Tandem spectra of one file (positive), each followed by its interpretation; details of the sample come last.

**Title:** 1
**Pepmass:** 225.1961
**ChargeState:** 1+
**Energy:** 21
75.0902:0.005
100.1121:0.062 [C6H14N+]
102.1276:0.045 [C6H16N+]
143.1180:0.011 [C7H15N2O+ (C6H10 lost)]
159.9273:0.005
225.1961:1.000 [precursor]
C13H24N2O, seen as [M+H]+; assigned to Dicyclohexylurea, O=C(NC1CCCCC1)NC1CCCCC1. Class: Organic carbonic acids and derivatives. (p = 0.91). Retention time: 670 s.
Possible structures for C13H24N2O [M+H]+ (probability): Dicyclohexylurea, O=C(NC1CCCCC1)NC1CCCCC1 91% | something else 9%

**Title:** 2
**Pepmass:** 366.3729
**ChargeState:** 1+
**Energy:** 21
121.9280:0.008
149.9097:0.008
211.1033:0.008
255.1385:0.008
284.2946:0.090 [C18H38NO+ (C6H10 lost)]
352.2931:0.008
366.3728:1.000 [precursor]
The ion is C24H48NO+. (p = 0.91). Retention time: 670 s.

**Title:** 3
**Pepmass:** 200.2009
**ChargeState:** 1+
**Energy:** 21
140.1433:0.328 [C9H18N+ (C3H8O lost)]
200.2009:1.000 [precursor]
Ion C12H26NO+, likely [M+H]+ of C12H25NO; structure open. (p = 0.88). Retention time: 672 s.

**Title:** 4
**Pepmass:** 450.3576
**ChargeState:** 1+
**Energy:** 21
60.0808:1.000 [C3H10N+]
149.0235:0.044 [C8H5O3+]
391.2844:0.062 [C24H39O4+ (C3H9N lost)]
450.3573:0.127 [precursor]
The ion is C27H48NO4+. (p = 0.97). Retention time: 673 s.

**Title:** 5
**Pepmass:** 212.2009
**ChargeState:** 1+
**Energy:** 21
52.0499:0.009
58.0650:0.013 [C3H8N+]
72.0808:0.038 [C4H10N+]
83.0856:0.011 [C6H11+]
86.0965:0.031 [C5H12N+]
112.1121:0.050 [C7H14N+]
140.1432:0.119 [C9H18N+ (C4H8O lost)]
145.9334:0.009
152.1434:0.059 [C10H18N+ (C3H8O lost)]
154.1590:0.028 [C10H20N+ (C3H6O lost)]
170.1538:0.021 [C10H20NO+ (C3H6 lost)]
212.2009:1.000 [precursor]
The ion is C13H26NO+. (p = 0.99). Retention time: 674 s.

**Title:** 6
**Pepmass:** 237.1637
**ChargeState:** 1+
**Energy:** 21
107.0856:0.016 [C8H11+]
131.0855:0.344 [C10H11+]
222.1402:0.022
237.1637:1.000 [precursor]
The ion is C18H21+. (p = 0.99). Retention time: 678 s.

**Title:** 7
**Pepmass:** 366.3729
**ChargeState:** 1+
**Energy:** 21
75.0886:0.008
109.8939:0.008
144.8973:0.009
284.2949:0.087 [C18H38NO+ (C6H10 lost)]
321.9834:0.008
366.3729:1.000 [precursor]
The ion is C24H48NO+. (p = 0.94). Retention time: 679 s.

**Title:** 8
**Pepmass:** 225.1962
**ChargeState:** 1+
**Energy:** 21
88.1119:0.006 [C5H14N+]
100.1121:0.067 [C6H14N+]
102.1276:0.040 [C6H16N+]
122.1223:0.005
143.1180:0.009 [C7H15N2O+ (C6H10 lost)]
179.8341:0.006
180.1771:0.006
225.1960:1.000 [precursor]
C13H24N2O, seen as [M+H]+; assigned to Dicyclohexylurea, O=C(NC1CCCCC1)NC1CCCCC1. Class: Organic carbonic acids and derivatives. (p = 0.92). Retention time: 679 s.
Possible structures for C13H24N2O [M+H]+ (probability): Dicyclohexylurea, O=C(NC1CCCCC1)NC1CCCCC1 92% | something else 8%

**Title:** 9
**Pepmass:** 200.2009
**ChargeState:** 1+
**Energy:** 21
140.1433:0.342 [C9H18N+ (C3H8O lost)]
200.2009:1.000 [precursor]
The ion is C12H26NO+. (p = 1.00). Retention time: 681 s.

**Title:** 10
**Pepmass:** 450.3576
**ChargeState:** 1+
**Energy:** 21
60.0808:1.000 [C3H10N+]
149.0231:0.042 [C8H5O3+]
391.2839:0.061 [C24H39O4+ (C3H9N lost)]
450.3572:0.140 [precursor]
The ion is C27H48NO4+. (p = 0.97). Retention time: 682 s.

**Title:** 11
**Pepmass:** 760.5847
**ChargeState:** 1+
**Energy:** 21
80.9480:0.050
127.0623:0.047
149.0451:0.059 [C5H9O5+]
184.0733:1.000 [C5H15NO4P+]
197.9615:0.046
224.9374:0.050
225.0428:0.046
254.9222:0.049
281.0517:0.071
295.1045:0.048
299.0618:0.182
300.0631:0.100
301.0587:0.081
355.0699:0.057
359.0284:0.079
415.0361:0.065
417.0330:0.067
431.0855:0.121
505.1057:0.046
578.9647:0.050
598.2680:0.055
760.5848:0.743 [precursor]
Ion C42H83NO8P+, likely [M+H]+ of C42H82NO8P; structure open. Class: Glycerophospholipids. (p = 0.92). Retention time: 682 s.

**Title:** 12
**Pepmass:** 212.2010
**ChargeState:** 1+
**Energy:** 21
55.9858:0.011
58.0652:0.011 [C3H8N+]
70.0606:0.013
70.0652:0.013 [C4H8N+]
72.0808:0.031 [C4H10N+]
86.0965:0.042 [C5H12N+]
100.1120:0.022 [C6H14N+]
112.1121:0.043 [C7H14N+]
137.8203:0.010
139.0336:0.010
140.1434:0.137 [C9H18N+ (C4H8O lost)]
152.1435:0.062 [C10H18N+ (C3H8O lost)]
154.1593:0.017 [C10H20N+ (C3H6O lost)]
170.1537:0.024 [C10H20NO+ (C3H6 lost)]
212.2009:1.000 [precursor]
The ion is C13H26NO+. (p = 0.99). Retention time: 683 s.

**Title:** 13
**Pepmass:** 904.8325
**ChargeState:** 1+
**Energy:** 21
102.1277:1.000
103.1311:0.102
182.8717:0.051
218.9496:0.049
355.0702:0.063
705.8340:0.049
The ion is C57H110NO6+. (p = 0.93). Retention time: 686 s.

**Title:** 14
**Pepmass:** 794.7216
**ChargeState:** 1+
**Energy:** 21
104.0092:0.115
114.9211:0.120
169.8976:0.117
334.9781:0.120
445.9971:0.131
521.4565:0.297 [C33H61O4+]
523.4719:0.318 [C33H63O4+]
549.4879:0.238 [C35H65O4+]
551.5027:0.274 [C35H67O4+]
794.7218:1.000 [precursor]
Level 3: TG 46:1 | C49H92O6 | [M+NH4]+. Retention time: 688 s.

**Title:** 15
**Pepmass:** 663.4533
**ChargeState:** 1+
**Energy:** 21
439.2028:0.070 [C26H32O4P+]
495.2656:0.504 [C30H40O4P+]
551.3277:0.616 [C34H48O4P+]
607.3904:0.464 [C38H56O4P+ (C4H8 lost)]
663.4530:1.000 [precursor]
Neutral formula C42H63O4P ([M+H]+); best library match Tris(2,4-di-tert-butylphenyl)phosphate, SMILES CC(C)(C)c1cc(C(C)(C)C)ccc1OP(=O)(Oc1ccc(C(C)(C)C)cc1C(C)(C)C)Oc1ccc(C(C)(C)C)cc1C(C)(C)C. Retention time: 690 s.

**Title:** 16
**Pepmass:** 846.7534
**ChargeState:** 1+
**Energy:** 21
97.1015:0.041 [C7H13+]
202.0897:0.053
237.2209:0.044 [C16H29O+]
547.4706:0.474 [C35H63O4+]
549.4880:0.050 [C35H65O4+]
573.4874:0.078 [C37H65O4+]
575.4484:0.074
575.5029:0.934 [C37H67O4+]
576.5054:0.042
603.5356:0.084 [C39H71O4+]
625.1361:0.045
846.7538:1.000 [precursor]
triacylglycerol; TG 50:3; C53H96O6; [M+NH4]+. Retention time: 690 s.

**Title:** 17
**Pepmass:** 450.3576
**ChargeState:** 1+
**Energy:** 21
60.0808:1.000 [C3H10N+]
149.0232:0.057 [C8H5O3+]
391.2856:0.054
450.3579:0.146 [precursor]
The ion is C27H48NO4+. (p = 0.97). Retention time: 691 s.

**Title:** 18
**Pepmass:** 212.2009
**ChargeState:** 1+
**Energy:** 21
53.0291:0.010
58.0651:0.011 [C3H8N+]
70.0652:0.010 [C4H8N+]
72.0808:0.034 [C4H10N+]
86.0964:0.023 [C5H12N+]
100.1122:0.025 [C6H14N+]
112.1120:0.057 [C7H14N+]
112.8530:0.009
135.0109:0.010
140.1433:0.109 [C9H18N+ (C4H8O lost)]
152.1435:0.056 [C10H18N+ (C3H8O lost)]
154.1590:0.025 [C10H20N+ (C3H6O lost)]
170.1541:0.022 [C10H20NO+ (C3H6 lost)]
180.1750:0.009 [C12H22N+ (CH4O lost)]
212.2009:1.000 [precursor]
The ion is C13H26NO+. (p = 0.99). Retention time: 692 s.

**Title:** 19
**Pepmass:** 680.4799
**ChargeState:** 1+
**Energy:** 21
80.0464:0.260
88.1122:1.000
213.1580:0.253
277.8760:0.242
419.8255:0.268
663.4548:0.581 [C42H64O4P+ (NH3 lost)]
The ion is C42H67NO4P+. This ion alone may not settle the call. (p = 0.92). Retention time: 694 s.

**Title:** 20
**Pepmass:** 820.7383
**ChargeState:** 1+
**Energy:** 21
87.9763:0.086
157.8067:0.097
203.0850:0.522 [C16H11+]
413.2668:0.160
473.4864:0.091
521.4556:0.200 [C33H61O4+]
532.3824:0.100
547.4722:0.297 [C35H63O4+]
549.4871:0.522 [C35H65O4+]
551.2411:0.104
551.5016:0.251
575.5045:0.098 [C37H67O4+]
577.5193:0.177 [C37H69O4+]
588.0039:0.097
685.4329:0.112
820.7374:1.000 [precursor]
triacylglycerol; TG 48:2; C51H94O6; [M+NH4]+. Retention time: 696 s.

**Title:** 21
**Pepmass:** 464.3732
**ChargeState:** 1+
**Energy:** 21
74.0964:1.000 [C4H12N+]
464.3732:0.091 [precursor]
Ion formula probably C28H50NO4+. (p = 0.78). Retention time: 697 s.

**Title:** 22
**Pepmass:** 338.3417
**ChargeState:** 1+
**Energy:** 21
69.0699:0.005 [C5H9+]
83.0855:0.008 [C6H11+]
256.2634:0.078 [C16H34NO+ (C6H10 lost)]
303.3050:0.016 [C22H39+ (H2O + NH3 lost)]
321.3156:0.013 [C22H41O+ (NH3 lost)]
338.3417:1.000 [precursor]
The ion is C22H44NO+. (p = 0.99). Retention time: 698 s.
Possible structures for C22H43NO [M+H]+ (probability): N-cyclohexylhexadecanamide, CCCCCCCCCCCCCCCC(=O)NC1CCCCC1 26% | something else 74%

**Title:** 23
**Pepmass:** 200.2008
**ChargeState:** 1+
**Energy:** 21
140.1433:0.352 [C9H18N+ (C3H8O lost)]
200.2009:1.000 [precursor]
The ion is C12H26NO+. (p = 1.00). Retention time: 699 s.

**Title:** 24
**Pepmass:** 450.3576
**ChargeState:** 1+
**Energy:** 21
60.0808:1.000 [C3H10N+]
149.0233:0.053 [C8H5O3+]
391.2843:0.063 [C24H39O4+ (C3H9N lost)]
450.3576:0.130 [precursor]
The ion is C27H48NO4+. (p = 0.97). Retention time: 699 s.

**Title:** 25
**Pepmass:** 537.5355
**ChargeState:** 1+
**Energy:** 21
281.2952:0.311 [C18H37N2+]
282.2791:0.542 [C18H36NO+]
299.3056:0.467 [C18H39N2O+]
465.7660:0.022
467.4753:0.022
537.5350:1.000 [precursor]
The ion is C34H69N2O2+. Class: Fatty Acyls. (p = 1.00). Retention time: 700 s.

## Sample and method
Species: Homo sapiens; human cytomegalovirus
Instrument: Thermo Orbitrap Exploris 240
Time: 72 hours post infection
Method: positive mode, reversed phase C18
Strain: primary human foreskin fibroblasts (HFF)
Treatment: HCMV infection with vehicle (water)
Material: cultured primary fibroblast cells
Run details: sample source: Primary human fibroblast cells (HFF)
Dataset: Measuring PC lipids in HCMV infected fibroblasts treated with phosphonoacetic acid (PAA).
